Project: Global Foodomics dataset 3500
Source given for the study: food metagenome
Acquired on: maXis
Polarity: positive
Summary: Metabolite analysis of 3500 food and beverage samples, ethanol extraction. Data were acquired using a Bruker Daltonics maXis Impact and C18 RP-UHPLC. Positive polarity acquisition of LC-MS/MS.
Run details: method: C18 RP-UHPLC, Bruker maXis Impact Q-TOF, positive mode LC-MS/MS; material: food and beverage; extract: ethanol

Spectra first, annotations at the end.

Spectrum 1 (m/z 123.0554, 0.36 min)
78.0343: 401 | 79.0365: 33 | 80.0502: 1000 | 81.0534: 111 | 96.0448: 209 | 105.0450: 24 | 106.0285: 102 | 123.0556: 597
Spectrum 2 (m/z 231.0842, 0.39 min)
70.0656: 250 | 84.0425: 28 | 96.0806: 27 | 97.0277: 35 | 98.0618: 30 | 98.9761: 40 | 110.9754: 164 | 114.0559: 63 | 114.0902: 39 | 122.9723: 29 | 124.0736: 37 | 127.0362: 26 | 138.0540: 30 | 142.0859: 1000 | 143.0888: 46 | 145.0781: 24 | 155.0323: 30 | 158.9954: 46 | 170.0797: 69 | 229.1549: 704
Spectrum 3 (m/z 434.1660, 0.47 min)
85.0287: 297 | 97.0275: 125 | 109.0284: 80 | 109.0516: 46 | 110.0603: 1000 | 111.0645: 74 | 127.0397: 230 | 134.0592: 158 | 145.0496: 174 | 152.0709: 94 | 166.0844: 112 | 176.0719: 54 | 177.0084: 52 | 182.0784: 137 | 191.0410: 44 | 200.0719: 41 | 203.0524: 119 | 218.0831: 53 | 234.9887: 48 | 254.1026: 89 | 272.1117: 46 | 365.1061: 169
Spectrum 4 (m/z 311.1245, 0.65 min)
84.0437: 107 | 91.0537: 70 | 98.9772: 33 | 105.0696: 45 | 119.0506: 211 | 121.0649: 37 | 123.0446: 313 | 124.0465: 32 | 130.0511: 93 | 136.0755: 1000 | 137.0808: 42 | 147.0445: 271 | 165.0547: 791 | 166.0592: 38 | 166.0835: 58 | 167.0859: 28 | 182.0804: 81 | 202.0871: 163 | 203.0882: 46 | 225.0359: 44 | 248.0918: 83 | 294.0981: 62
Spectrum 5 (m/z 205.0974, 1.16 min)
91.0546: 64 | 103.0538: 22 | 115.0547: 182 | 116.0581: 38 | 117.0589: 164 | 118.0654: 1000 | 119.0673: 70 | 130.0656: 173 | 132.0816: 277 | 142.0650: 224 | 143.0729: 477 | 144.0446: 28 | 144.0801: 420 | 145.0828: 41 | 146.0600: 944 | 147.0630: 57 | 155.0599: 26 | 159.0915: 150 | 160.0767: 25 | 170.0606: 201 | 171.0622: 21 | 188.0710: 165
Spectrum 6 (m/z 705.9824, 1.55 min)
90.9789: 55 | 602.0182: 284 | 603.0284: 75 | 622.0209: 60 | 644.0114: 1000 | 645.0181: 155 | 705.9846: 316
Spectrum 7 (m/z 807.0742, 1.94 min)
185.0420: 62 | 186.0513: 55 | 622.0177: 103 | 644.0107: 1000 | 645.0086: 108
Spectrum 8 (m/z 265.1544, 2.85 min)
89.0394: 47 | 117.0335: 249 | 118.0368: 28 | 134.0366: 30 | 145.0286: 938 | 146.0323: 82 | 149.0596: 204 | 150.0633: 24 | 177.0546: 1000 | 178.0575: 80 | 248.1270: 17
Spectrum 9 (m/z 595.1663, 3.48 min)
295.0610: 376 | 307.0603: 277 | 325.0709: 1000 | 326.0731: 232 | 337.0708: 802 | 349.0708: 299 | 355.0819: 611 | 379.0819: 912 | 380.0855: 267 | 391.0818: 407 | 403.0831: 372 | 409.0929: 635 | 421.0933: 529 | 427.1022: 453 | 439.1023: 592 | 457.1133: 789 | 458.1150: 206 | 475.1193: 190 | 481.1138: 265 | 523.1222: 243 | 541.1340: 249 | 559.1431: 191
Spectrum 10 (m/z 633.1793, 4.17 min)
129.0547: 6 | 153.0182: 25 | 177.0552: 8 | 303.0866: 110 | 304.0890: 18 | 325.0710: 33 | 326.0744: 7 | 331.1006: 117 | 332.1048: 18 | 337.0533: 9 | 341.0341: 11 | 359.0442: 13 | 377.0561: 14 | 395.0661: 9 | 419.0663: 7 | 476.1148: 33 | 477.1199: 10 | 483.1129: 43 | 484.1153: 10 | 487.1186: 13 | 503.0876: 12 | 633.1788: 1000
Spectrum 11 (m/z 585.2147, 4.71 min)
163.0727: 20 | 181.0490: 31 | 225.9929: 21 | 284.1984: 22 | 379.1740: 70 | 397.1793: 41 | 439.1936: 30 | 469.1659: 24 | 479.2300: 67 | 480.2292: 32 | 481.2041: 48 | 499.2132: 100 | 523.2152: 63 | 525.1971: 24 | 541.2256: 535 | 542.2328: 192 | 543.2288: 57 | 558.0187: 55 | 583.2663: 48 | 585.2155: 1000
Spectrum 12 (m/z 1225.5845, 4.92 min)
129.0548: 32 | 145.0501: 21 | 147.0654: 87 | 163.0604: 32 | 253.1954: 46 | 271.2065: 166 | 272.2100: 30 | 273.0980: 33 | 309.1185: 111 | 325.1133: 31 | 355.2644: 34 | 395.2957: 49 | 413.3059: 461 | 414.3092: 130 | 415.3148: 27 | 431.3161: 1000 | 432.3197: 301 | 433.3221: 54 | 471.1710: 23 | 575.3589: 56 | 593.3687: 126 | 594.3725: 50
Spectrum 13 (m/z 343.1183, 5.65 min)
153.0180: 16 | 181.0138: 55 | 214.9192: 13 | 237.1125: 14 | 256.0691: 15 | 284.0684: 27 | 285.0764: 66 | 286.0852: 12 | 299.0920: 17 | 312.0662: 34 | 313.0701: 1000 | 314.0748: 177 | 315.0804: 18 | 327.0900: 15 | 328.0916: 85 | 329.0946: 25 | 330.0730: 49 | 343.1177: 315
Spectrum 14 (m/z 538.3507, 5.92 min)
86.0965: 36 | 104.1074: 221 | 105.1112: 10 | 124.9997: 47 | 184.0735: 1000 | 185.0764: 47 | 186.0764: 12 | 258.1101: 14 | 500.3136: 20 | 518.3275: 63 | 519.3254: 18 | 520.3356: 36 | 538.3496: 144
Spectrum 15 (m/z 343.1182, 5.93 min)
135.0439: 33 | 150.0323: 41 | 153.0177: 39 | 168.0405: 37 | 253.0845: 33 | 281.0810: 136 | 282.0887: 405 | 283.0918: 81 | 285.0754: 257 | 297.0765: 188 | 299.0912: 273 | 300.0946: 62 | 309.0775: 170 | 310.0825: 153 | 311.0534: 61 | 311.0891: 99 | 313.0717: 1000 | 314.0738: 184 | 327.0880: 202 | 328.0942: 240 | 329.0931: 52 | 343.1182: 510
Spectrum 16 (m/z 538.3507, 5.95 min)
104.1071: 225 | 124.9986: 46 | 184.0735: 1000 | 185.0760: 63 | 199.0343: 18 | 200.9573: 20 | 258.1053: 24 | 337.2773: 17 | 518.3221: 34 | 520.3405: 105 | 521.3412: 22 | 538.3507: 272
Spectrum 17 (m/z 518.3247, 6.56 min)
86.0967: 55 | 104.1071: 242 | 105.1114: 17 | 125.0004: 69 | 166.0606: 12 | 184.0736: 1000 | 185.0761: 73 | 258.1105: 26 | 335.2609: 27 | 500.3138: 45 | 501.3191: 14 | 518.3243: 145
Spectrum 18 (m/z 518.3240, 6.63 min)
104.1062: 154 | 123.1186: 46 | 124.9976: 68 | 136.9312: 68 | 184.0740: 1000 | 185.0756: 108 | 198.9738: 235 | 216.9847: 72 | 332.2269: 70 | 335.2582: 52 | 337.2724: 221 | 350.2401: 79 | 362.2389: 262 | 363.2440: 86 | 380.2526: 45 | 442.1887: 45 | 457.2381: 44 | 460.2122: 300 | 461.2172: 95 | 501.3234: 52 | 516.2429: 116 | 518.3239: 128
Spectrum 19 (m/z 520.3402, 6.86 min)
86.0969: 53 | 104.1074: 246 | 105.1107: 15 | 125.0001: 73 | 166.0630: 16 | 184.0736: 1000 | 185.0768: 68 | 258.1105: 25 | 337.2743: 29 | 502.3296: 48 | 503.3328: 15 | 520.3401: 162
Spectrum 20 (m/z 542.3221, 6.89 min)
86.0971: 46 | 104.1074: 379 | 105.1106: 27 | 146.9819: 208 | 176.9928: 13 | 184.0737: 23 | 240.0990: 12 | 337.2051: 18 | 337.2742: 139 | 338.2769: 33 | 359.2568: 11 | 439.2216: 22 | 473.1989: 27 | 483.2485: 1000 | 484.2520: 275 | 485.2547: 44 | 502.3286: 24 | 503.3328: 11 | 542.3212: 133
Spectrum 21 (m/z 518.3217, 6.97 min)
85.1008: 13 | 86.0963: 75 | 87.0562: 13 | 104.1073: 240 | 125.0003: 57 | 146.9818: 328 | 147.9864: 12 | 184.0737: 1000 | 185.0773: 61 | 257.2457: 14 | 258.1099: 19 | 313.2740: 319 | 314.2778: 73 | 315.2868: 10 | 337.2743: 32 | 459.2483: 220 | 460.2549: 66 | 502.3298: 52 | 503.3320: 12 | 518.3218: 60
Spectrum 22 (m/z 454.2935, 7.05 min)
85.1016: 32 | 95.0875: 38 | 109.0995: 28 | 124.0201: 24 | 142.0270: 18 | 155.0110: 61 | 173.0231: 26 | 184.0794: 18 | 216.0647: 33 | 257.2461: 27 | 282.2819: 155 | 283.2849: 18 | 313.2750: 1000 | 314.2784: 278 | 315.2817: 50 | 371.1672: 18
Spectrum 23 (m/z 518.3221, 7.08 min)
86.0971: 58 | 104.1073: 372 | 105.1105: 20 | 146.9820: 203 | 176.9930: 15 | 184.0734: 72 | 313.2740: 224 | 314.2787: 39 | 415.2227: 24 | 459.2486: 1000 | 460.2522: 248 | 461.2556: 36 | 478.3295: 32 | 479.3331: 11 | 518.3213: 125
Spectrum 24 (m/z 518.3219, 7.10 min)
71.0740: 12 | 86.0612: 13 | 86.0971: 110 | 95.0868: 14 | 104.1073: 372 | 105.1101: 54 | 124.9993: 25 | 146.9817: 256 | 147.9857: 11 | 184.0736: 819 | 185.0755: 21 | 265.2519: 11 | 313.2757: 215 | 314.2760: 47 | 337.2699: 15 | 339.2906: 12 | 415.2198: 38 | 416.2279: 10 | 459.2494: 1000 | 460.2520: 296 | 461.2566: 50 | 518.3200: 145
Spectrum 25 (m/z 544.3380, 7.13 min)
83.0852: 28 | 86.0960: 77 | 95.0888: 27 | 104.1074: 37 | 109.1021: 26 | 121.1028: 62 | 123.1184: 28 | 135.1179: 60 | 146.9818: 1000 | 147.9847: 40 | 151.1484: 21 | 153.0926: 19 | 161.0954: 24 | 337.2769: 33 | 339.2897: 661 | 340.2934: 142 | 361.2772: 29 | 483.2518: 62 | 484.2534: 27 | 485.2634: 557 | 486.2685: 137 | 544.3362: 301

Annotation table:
1 (123.0554): [M+H]+ of C6H6N2O: Nicotinamide, NC(=O)c1cccnc1. Class: Pyridines and derivatives.
Possible structures for C6H6N2O [M+H]+ (probability): Nicotinamide, NC(=O)c1cccnc1: 0.91 | not listed: 0.09
2 (231.0842): Unknown.
3 (434.1660): Fragment formulas: 152.0709 C8H10NO2+, 145.0496 C6H9O4+, 134.0592 C8H8NO+, 127.0397 C6H7O3+, 110.0603 C6H8NO+, 85.0287 C4H5O2+. Likely formula C18H27NO11 ([M+H]+, ion C18H28NO11+).
4 (311.1245): [M+H]+, C14H18N2O6, NC(CCC(=O)NC(Cc1ccc(O)cc1)C(=O)O)C(=O)O, Glutamyltyrosine [level 2]
5 (205.0974): C11H12N2O2, seen as [M+H]+. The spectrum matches Tryptophan, NC(Cc1c[nH]c2ccccc12)C(=O)O (MSI level 2). (Organoheterocyclic compounds / Indoles and derivatives)
6 (705.9824): Unassigned.
7 (807.0742): Not annotated.
8 (265.1544): [M+H]+, C14H20N2O3, c1cc(O)c(OC)cc1C=CC(=O)NCCCCN, Feruloylputrescine [level 2]. Belongs to Phenylpropanoids and polyketides > Cinnamic acids and derivatives.
9 (595.1663): Level 2: Vicenin 2 | C27H30O15 | [M+H]+ | O=c1cc(-c2ccc(O)cc2)oc2c(C3OC(CO)C(O)C(O)C3O)c(O)c(C3OC(CO)C(O)C(O)C3O)c(O)c12 Could also be 5,7-dihydroxy-3-(4-hydroxyphenyl)-6,8-bis[3,4,5-trihydroxy-6-(hydroxymethyl)oxan-2-yl]chromen-4-one (O=c1c(-c2ccc(O)cc2)coc2c(C3OC(CO)C(O)C(O)C3O)c(O)c(C3OC(CO)C(O)C(O)C3O)c(O)c12).
10 (633.1793): [M+Na]+ of C28H34O15: Hesperidin, COc1ccc(C2CC(=O)c3c(O)cc(OC4OC(COC5OC(C)C(O)C(O)C5O)C(O)C(O)C4O)cc3O2)cc1O, or an isomer much like it. Class: Flavonoids.
Possible structures for C28H34O15 [M+Na]+ (probability): Hesperidin, COc1ccc(C2CC(=O)c3c(O)cc(OC4OC(COC5OC(C)C(O)C(O)C5O)C(O)C(O)C4O)cc3O2)cc1O: 0.31 | Neohesperidin, COc1ccc(C2CC(=O)c3c(O)cc(OC4OC(CO)C(O)C(O)C4OC4OC(C)C(O)C(O)C4O)cc3O2)cc1O: 0.10 | COc1cc(C2CC(=O)c3c(O)cc(OC4OC(CO)C(O)C(O)C4OC4OC(C)C(O)C(O)C4O)cc3O2)ccc1O: 0.04 | not listed: 0.55
11 (585.2147): Peaks explained: 541.2256 C24H38NaO12+, 523.2152 C24H36NaO11+, 481.2041 C22H34NaO10+, 181.0490 C9H9O4+. Likely formula C25H38O14 ([M+Na]+, ion C25H38NaO14+).
12 (1225.5845): Fragment formulas: 431.3161 C27H43O4+, 413.3059 C27H41O3+. [M+H]+ of C57H92O28; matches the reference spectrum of OCC1OC(OC2C(O)C(CO)OC(OC3C(OC4CCC5(C)C(=CCC6C5CCC5(C)C6CC6OC7(CCC(C)(COC8OC(CO)C(O)C(O)C8O)O7)C(C)C65)C4)OC(CO)C(OC4OC(C)C(O)C(O)C4O)C3O)C2O)C(O)C(O)C1O. Stereochemistry is not determined. Class: Lipids and lipid-like molecules / Steroids and steroid derivatives.
13 (343.1183): Assigned ions: 313.0701 C17H13O6+, 285.0764 C16H13O5+. [M+H]+ of C19H18O6: 6-Demethoxytangeretin, COc1ccc(-c2cc(=O)c3c(OC)cc(OC)c(OC)c3o2)cc1, or an isomer much like it.
Possible structures for C19H18O6 [M+H]+ (probability): 6-Demethoxytangeretin, COc1ccc(-c2cc(=O)c3c(OC)cc(OC)c(OC)c3o2)cc1: 0.26 | Scutellarein tetramethyl ether, COc1ccc(-c2cc(=O)c3c(OC)c(OC)c(OC)cc3o2)cc1: 0.08 | not listed: 0.66
14 (538.3507): Likely formula C26H52NO8P ([M+H]+, ion C26H53NO8P+).
15 (343.1182): Fragment formulas: 313.0717 C17H13O6+, 299.0912 C17H15O5+. Level 2: Scutellarein tetramethyl ether | C19H18O6 | [M+H]+ | COc1ccc(-c2cc(=O)c3c(OC)c(OC)c(OC)cc3o2)cc1. (Flavonoids)
16 (538.3507): Likely formula C26H52NO8P ([M+H]+, ion C26H53NO8P+). Class: Glycerophospholipids.
17 (518.3247): Peaks explained: 184.0736 C5H15NO4P+, 125.0004 C2H6O4P+, 104.1071 C5H14NO+. Fragments are those of a lysophosphatidylcholine. Mass fits LPC 18:3, C26H48NO7P, as [M+H]+. The chain is known only by its carbons and double bonds.
18 (518.3240): Peaks explained: 335.2582 C21H35O3+, 184.0740 C5H15NO4P+, 104.1062 C5H14NO+. LPC 18:3, C26H48NO7P, [M+H]+; lysophosphatidylcholine by its class-specific fragments.
19 (520.3402): lysophosphatidylcholine; LPC 18:2; C26H50NO7P; [M+H]+.
20 (542.3221): Fragments: 483.2485 C23H41NaO7P+, 337.2742 C21H37O3+, 146.9819 C2H5NaO4P+, 104.1074 C5H14NO+. Likely formula C26H50NO7P ([M+Na]+, ion C26H50NNaO7P+).
21 (518.3217): Fragments: 313.2740 C19H37O3+, 146.9818 C2H5NaO4P+, 104.1073 C5H14NO+. Composition C24H50NNaO7P+; not identified further. Class: Glycerophospholipids.
22 (454.2935): Fragments are those of a lysophosphatidylethanolamine. Mass fits LPE 16:0, C21H44NO7P, as [M+H]+.
23 (518.3221): Level 3: C24H50NO7P | [M+Na]+ | LPC 16:0 or isomer. Class: lysophosphatidylcholine.
24 (518.3219): Fragment formulas: 459.2494 C21H41NaO7P+, 146.9817 C2H5NaO4P+, 104.1073 C5H14NO+. [M+Na]+ of C24H50NO7P. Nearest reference: LPC 16:0; the fit is partial. Class: lysophosphatidylcholine.
25 (544.3380): Main product ions: 339.2897 C21H39O3+, 146.9818 C2H5NaO4P+. Likely formula C26H52NO7P ([M+Na]+, ion C26H52NNaO7P+). Class: Glycerophospholipids.
